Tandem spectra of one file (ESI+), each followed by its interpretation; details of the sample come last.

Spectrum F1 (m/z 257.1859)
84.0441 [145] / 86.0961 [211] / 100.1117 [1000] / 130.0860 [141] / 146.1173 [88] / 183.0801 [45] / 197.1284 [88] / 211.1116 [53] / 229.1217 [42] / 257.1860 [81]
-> Composition C13H25N2O3+; not identified further. Class: Carboxylic acids and derivatives. Retention time: 3.2 min.
Assigned peaks: 84.0441 C4H6NO+ (loss of C9H19NO2); 86.0961 C5H12N+ (loss of C8H13NO3); 100.1117 C6H14N+ (loss of C7H11NO3); 130.0860 C6H12NO2+ (loss of C7H13NO); 146.1173 C7H16NO2+ (loss of C6H9NO); 197.1284 C10H17N2O2+ (loss of C3H8O); 257.1860 C13H25N2O3+ precursor

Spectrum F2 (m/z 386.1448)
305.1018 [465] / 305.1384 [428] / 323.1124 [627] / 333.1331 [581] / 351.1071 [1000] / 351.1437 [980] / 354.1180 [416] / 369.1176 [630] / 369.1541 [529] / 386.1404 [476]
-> Composition C17H24NO9+; not identified further. Retention time: 4.1 min.
Assigned peaks: 305.1018 C16H17O6+ (loss of CH7NO3); 323.1124 C16H19O7+ (loss of CH5NO2); 351.1071 C17H19O8+ (loss of H2O + NH3); 354.1180 C16H20NO8+ (loss of CH4O); 369.1176 C17H21O9+ (loss of NH3); 386.1404 C17H24NO9+ precursor

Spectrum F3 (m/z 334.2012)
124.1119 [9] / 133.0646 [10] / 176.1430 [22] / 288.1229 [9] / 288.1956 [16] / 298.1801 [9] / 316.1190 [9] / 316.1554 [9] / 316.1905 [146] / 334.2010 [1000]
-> Ion C19H28NO4+, likely [M+H]+ of C19H27NO4; structure open. Retention time: 3.5 min.
Assigned peaks: 124.1119 C8H14N+; 133.0646 C9H9O+; 176.1430 C12H18N+ (loss of C7H10O4); 288.1956 C18H26NO2+ (loss of CH2O2); 298.1801 C19H24NO2+ (loss of 2 H2O); 316.1905 C19H26NO3+ (loss of H2O); 334.2010 C19H28NO4+ precursor

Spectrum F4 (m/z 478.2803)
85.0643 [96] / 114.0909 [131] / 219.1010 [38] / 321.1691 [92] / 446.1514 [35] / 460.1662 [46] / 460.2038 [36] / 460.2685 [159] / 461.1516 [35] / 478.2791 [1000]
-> Formula only (level 4): C26H39NO7, [M+H]+. Retention time: 3.8 min.
Assigned peaks: 85.0643 C5H9O+; 114.0909 C6H12NO+; 219.1010 C13H15O3+; 321.1691 C18H25O5+ (loss of C8H15NO2); 460.2685 C26H38NO6+ (loss of H2O); 478.2791 C26H40NO7+ precursor

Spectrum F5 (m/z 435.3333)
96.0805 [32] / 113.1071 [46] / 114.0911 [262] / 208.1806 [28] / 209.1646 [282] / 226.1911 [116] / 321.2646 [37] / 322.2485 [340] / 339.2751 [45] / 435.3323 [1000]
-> Tentative composition C24H43N4O3+. Retention time: 3.9 min.
Assigned peaks: 96.0805 C6H10N+; 113.1071 C6H13N2+; 114.0911 C6H12NO+; 208.1806 C12H22N3+; 209.1646 C12H21N2O+; 226.1911 C12H24N3O+; 321.2646 C18H33N4O+ (loss of C6H10O2); 322.2485 C18H32N3O2+ (loss of C6H11NO); 339.2751 C18H35N4O2+ (loss of C6H8O); 435.3323 C24H43N4O3+ precursor

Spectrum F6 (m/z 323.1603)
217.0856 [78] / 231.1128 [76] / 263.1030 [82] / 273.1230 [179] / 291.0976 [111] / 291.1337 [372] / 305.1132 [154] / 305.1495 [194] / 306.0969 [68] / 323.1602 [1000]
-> Composition C16H23N2O5+; not identified further. Retention time: 3.4 min.
Assigned peaks: 217.0856 C13H13O3+ (loss of C3H10N2O2); 231.1128 C13H15N2O2+ (loss of C3H8O3); 263.1030 C13H15N2O4+ (loss of C3H8O); 273.1230 C15H17N2O3+ (loss of CH6O2); 291.1337 C15H19N2O4+ (loss of CH4O); 305.1495 C16H21N2O4+ (loss of H2O); 323.1602 C16H23N2O5+ precursor

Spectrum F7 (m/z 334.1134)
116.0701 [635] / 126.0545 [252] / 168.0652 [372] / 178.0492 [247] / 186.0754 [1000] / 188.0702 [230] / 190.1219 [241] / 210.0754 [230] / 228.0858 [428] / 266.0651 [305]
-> Tentative composition C13H20NO9+. Retention time: 3.4 min.
Assigned peaks: 116.0701 C5H10NO2+; 126.0545 C6H8NO2+; 168.0652 C8H10NO3+ (loss of C5H10O6); 178.0492 C9H8NO3+ (loss of C4H12O6); 186.0754 C8H12NO4+ (loss of C5H8O5); 188.0702 C11H10NO2+ (loss of C2H10O7); 210.0754 C10H12NO4+ (loss of C3H8O5); 228.0858 C10H14NO5+ (loss of C3H6O4); 266.0651 C12H12NO6+ (loss of CH8O3)

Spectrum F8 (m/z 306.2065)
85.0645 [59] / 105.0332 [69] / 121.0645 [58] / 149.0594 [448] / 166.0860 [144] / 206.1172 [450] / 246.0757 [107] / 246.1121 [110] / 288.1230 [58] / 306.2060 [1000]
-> Ion C18H28NO3+, likely [M+H]+ of C18H27NO3; structure open. Retention time: 4.0 min.
Candidates for C18H27NO3 [M+H]+, with the chance of each: 0.13 CC1(C)CC(O)CC(C)(C)N1CCOC(=O)c1ccccc1 (in silico); 0.87 something else
Assigned peaks: 85.0645 C5H9O+; 105.0332 C7H5O+; 121.0645 C8H9O+ (loss of C10H19NO2); 149.0594 C9H9O2+ (loss of C9H19NO); 166.0860 C9H12NO2+ (loss of C9H16O); 206.1172 C12H16NO2+ (loss of C6H12O); 306.2060 C18H28NO3+ precursor

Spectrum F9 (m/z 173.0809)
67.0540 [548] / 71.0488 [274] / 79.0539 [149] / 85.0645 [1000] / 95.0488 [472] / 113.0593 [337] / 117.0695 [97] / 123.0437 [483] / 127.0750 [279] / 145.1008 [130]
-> Composition C8H13O4+; not identified further. Retention time: 3.7 min.
Assigned peaks: 67.0540 C5H7+ (loss of C3H6O4); 71.0488 C4H7O+ (loss of C4H6O3); 79.0539 C6H7+ (loss of C2H6O4); 85.0645 C5H9O+ (loss of C3H4O3); 95.0488 C6H7O+ (loss of C2H6O3); 113.0593 C6H9O2+ (loss of C2H4O2); 123.0437 C7H7O2+ (loss of CH6O2); 127.0750 C7H11O2+ (loss of CH2O2)

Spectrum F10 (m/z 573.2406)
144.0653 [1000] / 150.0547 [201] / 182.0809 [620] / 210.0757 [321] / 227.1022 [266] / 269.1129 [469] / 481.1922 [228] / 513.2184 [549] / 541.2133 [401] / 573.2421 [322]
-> Composition C24H37N4O12+; not identified further. Class: Carboxylic acids and derivatives. Retention time: 3.7 min.
Assigned peaks: 144.0653 C6H10NO3+; 150.0547 C8H8NO2+; 182.0809 C9H12NO3+; 210.0757 C10H12NO4+; 227.1022 C10H15N2O4+; 269.1129 C12H17N2O5+; 481.1922 C21H29N4O9+ (loss of C3H8O3); 513.2184 C22H33N4O10+ (loss of C2H4O2); 541.2133 C23H33N4O11+ (loss of CH4O); 573.2421 C24H37N4O12+ precursor

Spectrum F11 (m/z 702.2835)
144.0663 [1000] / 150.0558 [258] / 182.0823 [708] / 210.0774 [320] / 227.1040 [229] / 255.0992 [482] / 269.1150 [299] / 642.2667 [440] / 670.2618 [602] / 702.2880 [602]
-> No confident match or formula. Retention time: 3.6 min.

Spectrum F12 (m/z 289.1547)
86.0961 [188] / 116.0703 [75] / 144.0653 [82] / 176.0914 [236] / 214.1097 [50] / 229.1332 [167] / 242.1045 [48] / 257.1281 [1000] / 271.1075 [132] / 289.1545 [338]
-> Composition C16H21N2O3+; not identified further. Retention time: 3.2 min.
Assigned peaks: 86.0961 C5H12N+; 116.0703 C5H10NO2+ (loss of C11H11NO); 144.0653 C6H10NO3+ (loss of C10H11N); 229.1332 C14H17N2O+ (loss of C2H4O2); 257.1281 C15H17N2O2+ (loss of CH4O); 289.1545 C16H21N2O3+ precursor

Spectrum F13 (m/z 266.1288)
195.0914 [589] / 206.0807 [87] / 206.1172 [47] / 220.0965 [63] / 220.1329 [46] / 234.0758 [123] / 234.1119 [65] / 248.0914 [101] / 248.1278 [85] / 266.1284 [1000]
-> Not annotated. Retention time: 3.6 min.

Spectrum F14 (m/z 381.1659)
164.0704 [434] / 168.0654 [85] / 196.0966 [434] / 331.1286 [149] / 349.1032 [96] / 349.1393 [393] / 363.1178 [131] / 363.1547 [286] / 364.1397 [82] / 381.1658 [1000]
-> Composition C18H25N2O7+; not identified further. Retention time: 3.4 min.
Assigned peaks: 164.0704 C9H10NO2+; 168.0654 C8H10NO3+; 196.0966 C10H14NO3+ (loss of C8H11NO4); 331.1286 C17H19N2O5+ (loss of CH6O2); 349.1393 C17H21N2O6+ (loss of CH4O); 363.1547 C18H23N2O6+ (loss of H2O); 381.1658 C18H25N2O7+ precursor

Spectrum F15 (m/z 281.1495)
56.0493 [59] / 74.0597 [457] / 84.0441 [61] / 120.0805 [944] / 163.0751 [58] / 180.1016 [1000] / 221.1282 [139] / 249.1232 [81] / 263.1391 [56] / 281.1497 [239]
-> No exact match. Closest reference: H-Thr-Phe-OH, CC(O)C(N)C(=O)NC(Cc1ccccc1)C(=O)O ([M+H]+ 267.1339), shifted by +14.0157 (+CH2). That gives C14H20N2O4 ([M+H]+). The formula is firmer than the structure. Retention time: 3.5 min.
Assigned peaks: 56.0493 C3H6N+; 74.0597 C3H8NO+; 84.0441 C4H6NO+ (loss of C10H15NO3); 120.0805 C8H10N+ (loss of C6H11NO4); 163.0751 C10H11O2+ (loss of C4H10N2O2); 180.1016 C10H14NO2+ (loss of C4H7NO2); 221.1282 C12H17N2O2+ (loss of C2H4O2); 249.1232 C13H17N2O3+ (loss of CH4O); 263.1391 C14H19N2O3+ (loss of H2O); 281.1497 C14H21N2O4+ precursor

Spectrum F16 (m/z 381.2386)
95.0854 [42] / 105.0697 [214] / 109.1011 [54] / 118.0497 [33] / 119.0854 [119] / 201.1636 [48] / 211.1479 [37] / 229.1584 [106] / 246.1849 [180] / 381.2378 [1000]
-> Tentative composition C20H33N2O5+. This ion alone may not settle the call. Retention time: 3.2 min.
Assigned peaks: 95.0854 C7H11+; 105.0697 C8H9+; 109.1011 C8H13+; 118.0497 C4H8NO3+; 119.0854 C9H11+; 201.1636 C15H21+ (loss of C5H12N2O5); 229.1584 C16H21O+ (loss of C4H12N2O4); 246.1849 C16H24NO+ (loss of C4H9NO4); 381.2378 C20H33N2O5+ precursor

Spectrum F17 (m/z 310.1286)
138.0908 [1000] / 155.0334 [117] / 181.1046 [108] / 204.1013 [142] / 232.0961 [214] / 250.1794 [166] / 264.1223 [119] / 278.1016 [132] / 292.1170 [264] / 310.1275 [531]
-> Composition C15H20NO6+; not identified further. Retention time: 3.9 min.
Assigned peaks: 138.0908 C8H12NO+ (loss of C7H8O5); 155.0334 C7H7O4+ (loss of C8H13NO2); 204.1013 C12H14NO2+ (loss of C3H6O4); 232.0961 C13H14NO3+ (loss of C2H6O3); 264.1223 C14H18NO4+ (loss of CH2O2); 278.1016 C14H16NO5+ (loss of CH4O); 292.1170 C15H18NO5+ (loss of H2O); 310.1275 C15H20NO6+ precursor

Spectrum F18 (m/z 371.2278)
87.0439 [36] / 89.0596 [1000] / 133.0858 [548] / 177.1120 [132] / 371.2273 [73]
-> Composition C16H35O9+; not identified further. Retention time: 3.2 min.
Assigned peaks: 89.0596 C4H9O2+; 133.0858 C6H13O3+; 177.1120 C8H17O4+ (loss of C8H18O5); 371.2273 C16H35O9+ precursor

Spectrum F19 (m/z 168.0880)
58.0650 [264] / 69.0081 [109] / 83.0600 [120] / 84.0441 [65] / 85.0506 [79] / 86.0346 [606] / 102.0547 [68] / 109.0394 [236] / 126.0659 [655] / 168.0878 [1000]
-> Ion C6H10N5O+, likely [M+H]+ of C6H9N5O; structure open. Class: Triazines. Retention time: 3.8 min.
Candidates for C6H9N5O [M+H]+, with the chance of each: 0.25 n-cyclopropylammeline, Nc1nc(O)nc(NC2CC2)n1; 0.06 6-amino-4-(prop-2-enylamino)-1H-1,3,5-triazin-2-one, C=CCNc1nc(N)[nH]c(=O)n1; 0.69 something else
Assigned peaks: 58.0650 C3H8N+ (loss of C3H2N4O); 69.0081 C2HN2O+ (loss of C4H9N3); 83.0600 C4H7N2+ (loss of C2H3N3O); 84.0441 C4H6NO+ (loss of C2H4N4); 109.0394 C5H5N2O+ (loss of CH5N3); 126.0659 C5H8N3O+ (loss of CH2N2); 168.0878 C6H10N5O+ precursor

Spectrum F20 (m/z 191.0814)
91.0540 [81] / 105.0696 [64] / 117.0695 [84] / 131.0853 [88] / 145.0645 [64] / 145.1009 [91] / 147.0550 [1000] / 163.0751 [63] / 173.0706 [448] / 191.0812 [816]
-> Ion C10H11N2O2+, likely [M+H]+ of C10H10N2O2; structure open. Retention time: 3.4 min.
Candidates for C10H10N2O2 [M+H]+, with the chance of each: 0.10 3-(2-Hydroxyethyl)quinazolin-4(3H)-one, O=c1c2ccccc2ncn1CCO; 0.05 2-[(1S)-1-hydroxyethyl]-1H-quinazolin-4-one, CC(O)c1nc(O)c2ccccc2n1; 0.85 something else
Assigned peaks: 91.0540 C7H7+ (loss of C3H4N2O2); 105.0696 C8H9+ (loss of C2H2N2O2); 117.0695 C9H9+ (loss of CH2N2O2); 147.0550 C8H7N2O+ (loss of C2H4O); 173.0706 C10H9N2O+ (loss of H2O); 191.0812 C10H11N2O2+ precursor

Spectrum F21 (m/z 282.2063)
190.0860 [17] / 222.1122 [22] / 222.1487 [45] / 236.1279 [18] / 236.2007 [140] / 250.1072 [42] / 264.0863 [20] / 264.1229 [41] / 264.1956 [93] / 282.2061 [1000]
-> Composition C16H28NO3+; not identified further. Retention time: 3.4 min.
Assigned peaks: 222.1487 C13H20NO2+ (loss of C3H8O); 236.2007 C15H26NO+ (loss of CH2O2); 264.1956 C16H26NO2+ (loss of H2O); 282.2061 C16H28NO3+ precursor

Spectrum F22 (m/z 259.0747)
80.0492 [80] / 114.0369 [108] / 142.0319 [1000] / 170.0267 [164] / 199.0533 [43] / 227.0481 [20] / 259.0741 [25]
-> Ion C10H15N2O4S+, likely [M+H]+ of C10H14N2O4S; structure open. Class: Carboxylic acids and derivatives. Retention time: 3.4 min.
Assigned peaks: 80.0492 C5H6N+ (loss of C5H9NO4S); 114.0369 C5H8NS+ (loss of C5H7NO4); 142.0319 C6H8NOS+ (loss of C4H7NO3); 170.0267 C7H8NO2S+ (loss of C3H7NO2); 199.0533 C8H11N2O2S+ (loss of C2H4O2); 259.0741 C10H15N2O4S+ precursor

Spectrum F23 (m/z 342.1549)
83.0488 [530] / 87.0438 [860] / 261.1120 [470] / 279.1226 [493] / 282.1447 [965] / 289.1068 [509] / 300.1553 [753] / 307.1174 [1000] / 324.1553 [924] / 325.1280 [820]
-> Composition C16H24NO7+; not identified further. Retention time: 3.8 min.
Assigned peaks: 83.0488 C5H7O+; 87.0438 C4H7O2+; 261.1120 C15H17O4+ (loss of CH7NO3); 279.1226 C15H19O5+ (loss of CH5NO2); 282.1447 C15H22O5+•; 289.1068 C16H17O5+ (loss of 2 H2O + NH3); 300.1553 C15H24O6+•; 307.1174 C16H19O6+ (loss of H2O + NH3); 325.1280 C16H21O7+ (loss of NH3)

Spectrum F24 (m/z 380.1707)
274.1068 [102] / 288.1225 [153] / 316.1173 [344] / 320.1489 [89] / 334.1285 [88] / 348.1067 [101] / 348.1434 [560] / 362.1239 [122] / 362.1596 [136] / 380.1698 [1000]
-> Composition C19H26NO7+; not identified further. Retention time: 4.0 min.
Assigned peaks: 274.1068 C15H16NO4+ (loss of C4H10O3); 288.1225 C16H18NO4+ (loss of C3H8O3); 316.1173 C17H18NO5+ (loss of C2H8O2); 320.1489 C17H22NO5+ (loss of C2H4O2); 334.1285 C17H20NO6+ (loss of C2H6O); 348.1434 C18H22NO6+ (loss of CH4O); 362.1596 C19H24NO6+ (loss of H2O); 380.1698 C19H26NO7+ precursor

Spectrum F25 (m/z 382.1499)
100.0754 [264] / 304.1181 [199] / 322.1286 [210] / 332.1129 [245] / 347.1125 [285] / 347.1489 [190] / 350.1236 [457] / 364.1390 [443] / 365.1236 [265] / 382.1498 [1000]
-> Composition C18H24NO8+; not identified further. Retention time: 4.0 min.
Assigned peaks: 100.0754 C5H10NO+; 304.1181 C16H18NO5+ (loss of C2H6O3); 322.1286 C16H20NO6+ (loss of C2H4O2); 332.1129 C17H18NO6+ (loss of CH6O2); 347.1125 C18H19O7+ (loss of H2O + NH3); 350.1236 C17H20NO7+ (loss of CH4O); 364.1390 C18H22NO7+ (loss of H2O); 382.1498 C18H24NO8+ precursor

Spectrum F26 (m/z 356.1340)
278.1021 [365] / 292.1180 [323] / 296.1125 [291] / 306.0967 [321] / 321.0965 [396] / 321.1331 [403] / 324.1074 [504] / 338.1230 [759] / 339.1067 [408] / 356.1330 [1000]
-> Composition C16H22NO8+; not identified further. Retention time: 3.5 min.
Assigned peaks: 278.1021 C14H16NO5+ (loss of C2H6O3); 292.1180 C15H18NO5+ (loss of CH2O2 + H2O); 296.1125 C14H18NO6+ (loss of C2H4O2); 306.0967 C15H16NO6+ (loss of CH6O2); 321.0965 C16H17O7+ (loss of H2O + NH3); 324.1074 C15H18NO7+ (loss of CH4O); 338.1230 C16H20NO7+ (loss of H2O); 339.1067 C16H19O8+ (loss of NH3); 356.1330 C16H22NO8+ precursor

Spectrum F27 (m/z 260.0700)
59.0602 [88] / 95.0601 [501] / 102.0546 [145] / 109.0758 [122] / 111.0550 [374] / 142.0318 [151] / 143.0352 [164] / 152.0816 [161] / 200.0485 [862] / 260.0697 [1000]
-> Ion C9H14N3O4S+, likely [M+H]+ of C9H13N3O4S; structure open. Class: Carboxylic acids and derivatives. Retention time: 3.4 min.
Assigned peaks: 59.0602 C2H7N2+; 95.0601 C5H7N2+ (loss of C4H7NO4S); 102.0546 C4H8NO2+ (loss of C5H6N2O2S); 109.0758 C6H9N2+ (loss of C3H5NO4S); 111.0550 C5H7N2O+ (loss of C4H7NO3S); 142.0318 C6H8NOS+ (loss of C3H6N2O3); 152.0816 C7H10N3O+ (loss of C2H4O3S); 200.0485 C7H10N3O2S+ (loss of C2H4O2); 260.0697 C9H14N3O4S+ precursor

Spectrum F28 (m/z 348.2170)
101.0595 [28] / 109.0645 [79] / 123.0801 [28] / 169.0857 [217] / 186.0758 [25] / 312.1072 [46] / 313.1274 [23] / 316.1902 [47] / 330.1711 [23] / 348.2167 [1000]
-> Composition C20H30NO4+; not identified further. Retention time: 4.0 min.
Assigned peaks: 101.0595 C5H9O2+; 109.0645 C7H9O+; 123.0801 C8H11O+; 169.0857 C9H13O3+ (loss of C11H17NO); 186.0758 C8H12NO4+ (loss of C12H18); 316.1902 C19H26NO3+ (loss of CH4O); 348.2167 C20H30NO4+ precursor

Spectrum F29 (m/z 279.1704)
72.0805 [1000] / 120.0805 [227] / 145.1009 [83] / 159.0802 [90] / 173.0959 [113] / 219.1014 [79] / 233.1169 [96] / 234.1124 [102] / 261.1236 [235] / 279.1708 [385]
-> Ion C15H23N2O3+, likely [M+H]+ of C15H22N2O3; structure open. Class: Carboxylic acids and derivatives. Retention time: 3.7 min.
Assigned peaks: 72.0805 C4H10N+; 120.0805 C8H10N+ (loss of C7H13NO3); 145.1009 C11H13+ (loss of C4H10N2O3); 159.0802 C11H11O+ (loss of C4H12N2O2); 173.0959 C12H13O+ (loss of C3H10N2O2); 219.1014 C13H15O3+ (loss of C2H8N2); 233.1169 C14H17O3+ (loss of CH6N2); 234.1124 C13H16NO3+ (loss of C2H7N); 279.1708 C15H23N2O3+ precursor

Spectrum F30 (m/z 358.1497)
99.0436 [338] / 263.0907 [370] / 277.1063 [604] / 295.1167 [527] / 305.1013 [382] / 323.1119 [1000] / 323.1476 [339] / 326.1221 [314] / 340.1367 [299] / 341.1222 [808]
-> Composition C16H24NO8+; not identified further. Retention time: 4.0 min.
Assigned peaks: 99.0436 C5H7O2+; 263.0907 C14H15O5+ (loss of C2H9NO3); 277.1063 C15H17O5+ (loss of CH7NO3); 295.1167 C15H19O6+ (loss of CH5NO2); 305.1013 C16H17O6+ (loss of 2 H2O + NH3); 323.1119 C16H19O7+ (loss of H2O + NH3); 326.1221 C15H20NO7+ (loss of CH4O); 341.1222 C16H21O8+ (loss of NH3)

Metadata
MS platform: Orbitrap Fusion Lumos
Method: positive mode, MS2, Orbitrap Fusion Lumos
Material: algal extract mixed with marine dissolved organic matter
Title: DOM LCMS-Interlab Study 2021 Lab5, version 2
